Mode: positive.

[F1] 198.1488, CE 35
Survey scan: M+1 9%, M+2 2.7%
98.097 (0.093) C6H12N+, 100.076 (0.097) C5H10NO+ loss of C6H10O, 101.060 (0.136) C5H9O2+ loss of C6H11N, 121.101 (0.157) C9H13+ loss of C2H7NO2, 122.097 (0.202) C8H12N+ loss of C3H8O2, 123.081 (1.000) C8H11O+ loss of C3H9NO, 141.091 (0.094) C8H13O2+ loss of C3H7N, 180.139 (0.121) C11H18NO+ loss of H2O, 181.123 (0.128) C11H17O2+ loss of NH3, 198.149 (0.442) precursor
Call: Composition C11H20NO2+; not identified further. Observed at 513 s.

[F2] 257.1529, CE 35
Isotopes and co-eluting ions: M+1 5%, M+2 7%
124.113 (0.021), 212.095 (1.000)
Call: Unknown. Observed at 562 s.

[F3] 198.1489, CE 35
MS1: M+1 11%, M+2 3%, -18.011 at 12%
98.097 (0.106) C6H12N+, 100.077 (0.112) C5H10NO+ loss of C6H10O, 101.060 (0.128) C5H9O2+ loss of C6H11N, 121.102 (0.148) C9H13+ loss of C2H7NO2, 122.097 (0.186) C8H12N+ loss of C3H8O2, 123.081 (1.000) C8H11O+ loss of C3H9NO, 141.091 (0.065) C8H13O2+ loss of C3H7N, 180.139 (0.094) C11H18NO+ loss of H2O, 181.122 (0.127) C11H17O2+ loss of NH3, 198.149 (0.340) precursor
Call: Composition C11H20NO2+; not identified further. Observed at 557 s.

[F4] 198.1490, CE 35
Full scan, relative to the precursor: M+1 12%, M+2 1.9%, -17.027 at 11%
98.097 (0.088) C6H12N+, 100.076 (0.103) C5H10NO+ loss of C6H10O, 101.060 (0.114) C5H9O2+ loss of C6H11N, 121.101 (0.145) C9H13+ loss of C2H7NO2, 122.097 (0.166) C8H12N+ loss of C3H8O2, 123.081 (1.000) C8H11O+ loss of C3H9NO, 141.092 (0.112) C8H13O2+ loss of C3H7N, 180.138 (0.076) C11H18NO+ loss of H2O, 181.123 (0.154) C11H17O2+ loss of NH3, 198.149 (0.326) precursor
Call: Composition C11H20NO2+; not identified further. Observed at 578 s.

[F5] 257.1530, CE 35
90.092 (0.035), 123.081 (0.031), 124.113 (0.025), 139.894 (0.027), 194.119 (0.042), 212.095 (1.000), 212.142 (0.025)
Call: No confident match or formula. Observed at 607 s.

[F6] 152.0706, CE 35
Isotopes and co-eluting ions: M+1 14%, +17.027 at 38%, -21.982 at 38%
73.066 (0.073), 110.060 (0.070) C6H8NO+ loss of C2H2O, 124.076 (0.317) C7H10NO+ loss of CO, 134.097 (0.256), 152.071 (1.000) precursor
Call: Composition C8H10NO2+; not identified further. Observed at 433 s.
Ranked candidates for C8H9NO2 [M+H]+: Acetaminophen, CC(=O)Nc1ccc(O)cc1 (0.13); none of these (0.87)

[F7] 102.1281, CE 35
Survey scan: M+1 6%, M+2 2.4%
58.066 (0.051) C3H8N+ loss of C3H8, 60.082 (0.171) C3H10N+ loss of C3H6, 61.041 (0.038), 74.061 (0.042), 74.097 (0.122) C4H12N+ loss of C2H4, 102.128 (1.000) precursor
Call: Composition C6H16N+; not identified further. Likely class: Organonitrogen compounds. Observed at 445 s.

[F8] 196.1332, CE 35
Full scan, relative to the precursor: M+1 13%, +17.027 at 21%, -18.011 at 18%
58.066 (0.125) C3H8N+, 95.086 (0.156) C7H11+, 109.102 (0.758) C8H13+ loss of C3H5NO2, 111.081 (1.000) C7H11O+ loss of C4H7NO, 122.097 (0.278) C8H12N+ loss of C3H6O2, 123.081 (0.206) C8H11O+ loss of C3H7NO, 136.113 (0.245) C9H14N+ loss of C2H4O2, 137.097 (0.471) C9H13O+ loss of C2H5NO, 178.123 (0.238) C11H16NO+ loss of H2O, 196.135 (0.308) precursor
Call: Composition C11H18NO2+; not identified further. Observed at 592 s.

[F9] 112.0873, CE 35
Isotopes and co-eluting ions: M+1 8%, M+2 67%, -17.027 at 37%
95.061 (1.000) C5H7N2+ loss of NH3, 112.088 (0.024) precursor
Call: Likely formula C5H9N3 ([M+H]+, ion C5H10N3+). Observed at 617 s.
Ranked candidates for C5H9N3 [M+H]+: Histamine, NCCc1c[nH]cn1 (0.15); none of these (0.85)

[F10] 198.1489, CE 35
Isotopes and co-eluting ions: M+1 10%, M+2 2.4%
98.097 (0.081) C6H12N+, 100.076 (0.050) C5H10NO+ loss of C6H10O, 101.061 (0.139) C5H9O2+ loss of C6H11N, 121.102 (0.143) C9H13+ loss of C2H7NO2, 122.097 (0.218) C8H12N+ loss of C3H8O2, 123.081 (1.000) C8H11O+ loss of C3H9NO, 141.092 (0.093) C8H13O2+ loss of C3H7N, 180.139 (0.060) C11H18NO+ loss of H2O, 181.123 (0.139) C11H17O2+ loss of NH3, 198.149 (0.343) precursor
Call: Composition C11H20NO2+; not identified further. Observed at 444 s.

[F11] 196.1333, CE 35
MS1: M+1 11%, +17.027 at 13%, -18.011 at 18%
95.086 (0.182) C7H11+, 109.102 (1.000) C8H13+ loss of C3H5NO2, 111.081 (0.957) C7H11O+ loss of C4H7NO, 122.097 (0.415) C8H12N+ loss of C3H6O2, 123.081 (0.374) C8H11O+ loss of C3H7NO, 136.113 (0.288) C9H14N+ loss of C2H4O2, 137.097 (0.429) C9H13O+ loss of C2H5NO, 175.177 (0.146), 178.124 (0.238) C11H16NO+ loss of H2O, 196.134 (0.456) precursor
Call: Composition C11H18NO2+; not identified further. Observed at 454 s.

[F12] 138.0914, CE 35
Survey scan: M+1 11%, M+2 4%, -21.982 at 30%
99.077 (0.017), 120.081 (0.023) C8H10N+ loss of H2O, 121.089 (0.042), 138.092 (1.000) precursor
Call: Composition C8H12NO+; not identified further. Observed at 495 s.
Ranked candidates for C8H11NO [M+H]+: 7-nitrosoocta-1,4,6-triene, C=CCC=CC=C(C)N=O (0.08); N,N-Dimethylaniline N-oxide, C[N+](C)([O-])c1ccccc1 (0.04); N-methyl-N-(2-methylphenyl)hydroxylamine, Cc1ccccc1N(C)O (0.04); none of these (0.84)

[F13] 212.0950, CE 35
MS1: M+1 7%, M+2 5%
58.066 (0.007) C3H8N+, 72.082 (0.057) C4H10N+, 90.092 (0.155) C4H12NO+, 123.011 (0.100) C3H7O3S+ loss of C4H11NO, 168.069 (0.044) C5H14NO3S+ loss of C2H4O, 212.095 (1.000) precursor
Call: Composition C7H18NO4S+; not identified further. Likely class: Organic sulfonic acids and derivatives. Observed at 549 s.
Ranked candidates for C7H17NO4S [M+H]+: C[N+](C)(CCO)CCCS(=O)(=O)[O-] (0.30); none of these (0.70)

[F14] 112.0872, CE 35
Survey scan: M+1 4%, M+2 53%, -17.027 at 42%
95.061 (1.000) C5H7N2+ loss of NH3
Call: Histamine, NCCc1c[nH]cn1 or a close isomer (C5H9N3, [M+H]+). Likely class: Organonitrogen compounds. Observed at 426 s.
Ranked candidates for C5H9N3 [M+H]+: Histamine, NCCc1c[nH]cn1 (0.48); none of these (0.52)

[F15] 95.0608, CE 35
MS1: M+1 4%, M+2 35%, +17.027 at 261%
53.998 (0.044), 54.035 (0.055) C3H4N+ loss of C2H3N, 68.050 (0.174) C4H6N+ loss of HCN, 95.061 (1.000) precursor
Call: Composition C5H7N2+; not identified further. Observed at 479 s.

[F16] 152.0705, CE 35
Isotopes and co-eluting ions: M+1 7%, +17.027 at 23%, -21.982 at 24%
53.060 (0.039), 73.066 (0.127), 89.061 (0.047), 91.129 (0.040), 108.082 (0.055) C7H10N+ loss of CO2, 110.061 (0.074) C6H8NO+ loss of C2H2O, 119.858 (0.037), 124.076 (0.326) C7H10NO+ loss of CO, 134.098 (0.128), 152.071 (1.000) precursor
Call: Composition C8H10NO2+; not identified further. Observed at 576 s.
Ranked candidates for C8H9NO2 [M+H]+: Acetaminophen, CC(=O)Nc1ccc(O)cc1 (0.12); none of these (0.88)

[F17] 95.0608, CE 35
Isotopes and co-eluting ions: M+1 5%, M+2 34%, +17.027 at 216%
53.998 (0.051), 54.035 (0.035) C3H4N+ loss of C2H3N, 68.050 (0.144) C4H6N+ loss of HCN, 95.061 (1.000) precursor
Call: Likely formula C5H6N2 ([M+H]+, ion C5H7N2+). Observed at 502 s.
Ranked candidates for C5H6N2 [M+H]+: 2-methylpyrazine, Cc1cnccn1 (0.31); none of these (0.69)

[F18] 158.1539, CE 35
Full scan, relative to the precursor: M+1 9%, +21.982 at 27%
56.044 (0.091), 58.066 (0.154) C3H8N+, 73.955 (0.107), 98.097 (0.128) C6H12N+ loss of C3H8O, 123.117 (0.117) C9H15+ loss of H2O + NH3, 158.154 (1.000) precursor
Call: Composition C9H20NO+; not identified further. Observed at 508 s.
Ranked candidates: 2,2,6,6-Tetramethyl-4-piperidinol, CC1(C)CC(O)CC(C)(C)N1 as [M+H]+ (0.43); 1-(1,1-dimethylpiperidin-1-ium-2-yl)ethanol, CC(O)C1CCCC[N+]1(C)C as [M]+ (0.12); Pinidinol, CC(O)CC1CCCC(C)N1 as [M+H]+ (0.03); none of these (0.42)

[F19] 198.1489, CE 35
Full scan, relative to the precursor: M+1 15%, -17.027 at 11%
98.097 (0.072) C6H12N+, 100.076 (0.123) C5H10NO+ loss of C6H10O, 101.060 (0.081) C5H9O2+ loss of C6H11N, 121.101 (0.167) C9H13+ loss of C2H7NO2, 122.097 (0.188) C8H12N+ loss of C3H8O2, 123.081 (1.000) C8H11O+ loss of C3H9NO, 141.092 (0.112) C8H13O2+ loss of C3H7N, 180.139 (0.084) C11H18NO+ loss of H2O, 181.123 (0.156) C11H17O2+ loss of NH3, 198.149 (0.328) precursor
Call: Composition C11H20NO2+; not identified further. Observed at 490 s.

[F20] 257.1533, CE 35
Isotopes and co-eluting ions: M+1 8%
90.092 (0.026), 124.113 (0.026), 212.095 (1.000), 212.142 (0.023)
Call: Unknown. Observed at 511 s.

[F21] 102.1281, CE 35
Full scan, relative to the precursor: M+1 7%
56.050 (0.028), 58.066 (0.029) C3H8N+ loss of C3H8, 60.082 (0.304) C3H10N+ loss of C3H6, 74.097 (0.071) C4H12N+ loss of C2H4, 102.128 (1.000) precursor
Call: Composition C6H16N+; not identified further. Likely class: Organonitrogen compounds. Observed at 467 s.

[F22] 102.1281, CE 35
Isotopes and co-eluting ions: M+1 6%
53.003 (0.030), 58.066 (0.055) C3H8N+ loss of C3H8, 60.039 (0.027), 60.082 (0.340) C3H10N+ loss of C3H6, 74.097 (0.063) C4H12N+ loss of C2H4, 84.046 (0.052), 102.128 (1.000) precursor
Call: Composition C6H16N+; not identified further. Likely class: Organonitrogen compounds. Observed at 488 s.

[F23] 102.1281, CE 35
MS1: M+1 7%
58.066 (0.052) C3H8N+ loss of C3H8, 59.908 (0.021), 60.082 (0.323) C3H10N+ loss of C3H6, 74.061 (0.051), 74.097 (0.044) C4H12N+ loss of C2H4, 102.128 (1.000) precursor
Call: Composition C6H16N+; not identified further. Likely class: Organonitrogen compounds. Observed at 510 s.

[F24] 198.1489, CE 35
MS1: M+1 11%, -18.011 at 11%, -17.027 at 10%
98.098 (0.093) C6H12N+, 100.077 (0.105) C5H10NO+ loss of C6H10O, 101.061 (0.107) C5H9O2+ loss of C6H11N, 121.102 (0.107) C9H13+ loss of C2H7NO2, 122.097 (0.221) C8H12N+ loss of C3H8O2, 123.081 (1.000) C8H11O+ loss of C3H9NO, 141.092 (0.085) C8H13O2+ loss of C3H7N, 180.140 (0.097) C11H18NO+ loss of H2O, 181.122 (0.132) C11H17O2+ loss of NH3, 198.149 (0.394) precursor
Call: Composition C11H20NO2+; not identified further. Observed at 600 s.

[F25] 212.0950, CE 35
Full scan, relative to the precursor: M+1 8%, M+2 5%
58.066 (0.005), 72.081 (0.059) C4H10N+, 90.092 (0.142) C4H12NO+, 123.011 (0.100) C3H7O3S+ loss of C4H11NO, 168.069 (0.046) C5H14NO3S+ loss of C2H4O, 212.095 (1.000) precursor
Call: Composition C7H18NO4S+; not identified further. Likely class: Organic sulfonic acids and derivatives. Observed at 458 s.
Ranked candidates for C7H17NO4S [M+H]+: C[N+](C)(CCO)CCCS(=O)(=O)[O-] (0.30); none of these (0.70)

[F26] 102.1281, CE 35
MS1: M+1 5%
58.066 (0.052) C3H8N+ loss of C3H8, 60.082 (0.248) C3H10N+ loss of C3H6, 74.061 (0.050), 74.097 (0.110) C4H12N+ loss of C2H4, 80.966 (0.032), 102.128 (1.000) precursor
Call: Composition C6H16N+; not identified further. Likely class: Organonitrogen compounds. Observed at 554 s.

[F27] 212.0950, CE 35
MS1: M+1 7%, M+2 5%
72.081 (0.055) C4H10N+, 90.092 (0.139) C4H12NO+, 123.011 (0.089) C3H7O3S+ loss of C4H11NO, 168.069 (0.038) C5H14NO3S+ loss of C2H4O, 212.095 (1.000) precursor
Call: Composition C7H18NO4S+; not identified further. Likely class: Organic sulfonic acids and derivatives. Observed at 571 s.
Ranked candidates for C7H17NO4S [M+H]+: C[N+](C)(CCO)CCCS(=O)(=O)[O-] (0.30); none of these (0.70)

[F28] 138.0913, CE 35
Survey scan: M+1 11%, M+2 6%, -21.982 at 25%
119.059 (0.024), 120.081 (0.026) C8H10N+ loss of H2O, 121.089 (0.057), 138.092 (1.000) precursor
Call: Composition C8H12NO+; not identified further. Observed at 562 s.
Ranked candidates for C8H11NO [M+H]+: N-methyl-N-(2-methylphenyl)hydroxylamine, Cc1ccccc1N(C)O (0.07); N,N-Dimethylaniline N-oxide, C[N+](C)([O-])c1ccccc1 (0.05); N-(2,6-dimethylphenyl)hydroxylamine, Cc1cccc(C)c1NO (0.03); none of these (0.85)

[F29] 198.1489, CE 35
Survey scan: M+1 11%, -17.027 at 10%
98.097 (0.129) C6H12N+, 100.077 (0.085) C5H10NO+ loss of C6H10O, 101.061 (0.117) C5H9O2+ loss of C6H11N, 121.101 (0.150) C9H13+ loss of C2H7NO2, 122.097 (0.148) C8H12N+ loss of C3H8O2, 123.081 (1.000) C8H11O+ loss of C3H9NO, 141.092 (0.106) C8H13O2+ loss of C3H7N, 180.139 (0.101) C11H18NO+ loss of H2O, 181.122 (0.168) C11H17O2+ loss of NH3, 198.149 (0.357) precursor
Call: Composition C11H20NO2+; not identified further. Observed at 467 s.

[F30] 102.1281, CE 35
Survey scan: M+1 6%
50.059 (0.033), 58.066 (0.055) C3H8N+ loss of C3H8, 60.082 (0.198) C3H10N+ loss of C3H6, 74.061 (0.044), 74.097 (0.105) C4H12N+ loss of C2H4, 83.879 (0.036), 90.107 (0.047), 102.128 (1.000) precursor
Call: Composition C6H16N+; not identified further. Likely class: Organonitrogen compounds. Observed at 597 s.

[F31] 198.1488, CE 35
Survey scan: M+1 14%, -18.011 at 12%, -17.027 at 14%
98.097 (0.094) C6H12N+, 100.076 (0.092) C5H10NO+ loss of C6H10O, 101.060 (0.133) C5H9O2+ loss of C6H11N, 121.102 (0.169) C9H13+ loss of C2H7NO2, 122.097 (0.139) C8H12N+ loss of C3H8O2, 123.081 (1.000) C8H11O+ loss of C3H9NO, 141.091 (0.058) C8H13O2+ loss of C3H7N, 180.138 (0.076) C11H18NO+ loss of H2O, 181.123 (0.143) C11H17O2+ loss of NH3, 198.149 (0.412) precursor
Call: Composition C11H20NO2+; not identified further. Observed at 534 s.

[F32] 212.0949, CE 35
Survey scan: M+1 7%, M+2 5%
58.066 (0.006) C3H8N+, 72.082 (0.050) C4H10N+, 90.092 (0.143) C4H12NO+, 123.011 (0.105) C3H7O3S+ loss of C4H11NO, 168.069 (0.047) C5H14NO3S+ loss of C2H4O, 212.095 (1.000) precursor
Call: Composition C7H18NO4S+; not identified further. Likely class: Organic sulfonic acids and derivatives. Observed at 437 s.
Ranked candidates for C7H17NO4S [M+H]+: C[N+](C)(CCO)CCCS(=O)(=O)[O-] (0.30); none of these (0.70)

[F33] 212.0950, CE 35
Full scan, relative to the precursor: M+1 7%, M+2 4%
59.050 (0.005), 72.082 (0.050) C4H10N+, 90.092 (0.149) C4H12NO+, 123.011 (0.096) C3H7O3S+ loss of C4H11NO, 168.069 (0.043) C5H14NO3S+ loss of C2H4O, 212.095 (1.000) precursor
Call: Composition C7H18NO4S+; not identified further. Likely class: Organic sulfonic acids and derivatives. Observed at 504 s.
Ranked candidates for C7H17NO4S [M+H]+: C[N+](C)(CCO)CCCS(=O)(=O)[O-] (0.30); none of these (0.70)

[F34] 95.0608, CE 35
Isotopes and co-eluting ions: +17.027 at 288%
53.998 (0.046), 54.035 (0.041) C3H4N+ loss of C2H3N, 59.898 (0.021), 68.050 (0.158) C4H6N+ loss of HCN, 95.061 (1.000) precursor
Call: Likely formula C5H6N2 ([M+H]+, ion C5H7N2+). Observed at 456 s.
Ranked candidates for C5H6N2 [M+H]+: 2-methylpyrazine, Cc1cnccn1 (0.31); none of these (0.69)

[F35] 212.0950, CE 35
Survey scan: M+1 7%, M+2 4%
72.082 (0.054) C4H10N+, 90.092 (0.138) C4H12NO+, 123.011 (0.093) C3H7O3S+ loss of C4H11NO, 168.069 (0.042) C5H14NO3S+ loss of C2H4O, 212.095 (1.000) precursor
Call: Composition C7H18NO4S+; not identified further. Likely class: Organic sulfonic acids and derivatives. Observed at 592 s.
Ranked candidates for C7H17NO4S [M+H]+: C[N+](C)(CCO)CCCS(=O)(=O)[O-] (0.30); none of these (0.70)

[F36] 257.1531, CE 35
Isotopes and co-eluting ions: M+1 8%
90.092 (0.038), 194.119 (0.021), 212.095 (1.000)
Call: No confident match or formula. Observed at 488 s.

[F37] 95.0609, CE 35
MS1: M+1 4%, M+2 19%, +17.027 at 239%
50.932 (0.025), 53.998 (0.041), 54.035 (0.034) C3H4N+ loss of C2H3N, 68.050 (0.195) C4H6N+ loss of HCN, 95.061 (1.000) precursor
Call: Likely formula C5H6N2 ([M+H]+, ion C5H7N2+). Observed at 579 s.
Ranked candidates for C5H6N2 [M+H]+: 2-methylpyrazine, Cc1cnccn1 (0.31); none of these (0.69)

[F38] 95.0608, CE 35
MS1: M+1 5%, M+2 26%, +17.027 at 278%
53.998 (0.059), 54.035 (0.047) C3H4N+ loss of C2H3N, 68.050 (0.155) C4H6N+ loss of HCN, 95.061 (1.000) precursor
Call: Composition C5H7N2+; not identified further. Observed at 602 s.

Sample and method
Species: Mus musculus
Acquired on: Thermo Q Exactive Orbitrap
Sample metadata: treatment: IL-2 and IL-15 stimulation; material: primary NK cells from spleen
Title: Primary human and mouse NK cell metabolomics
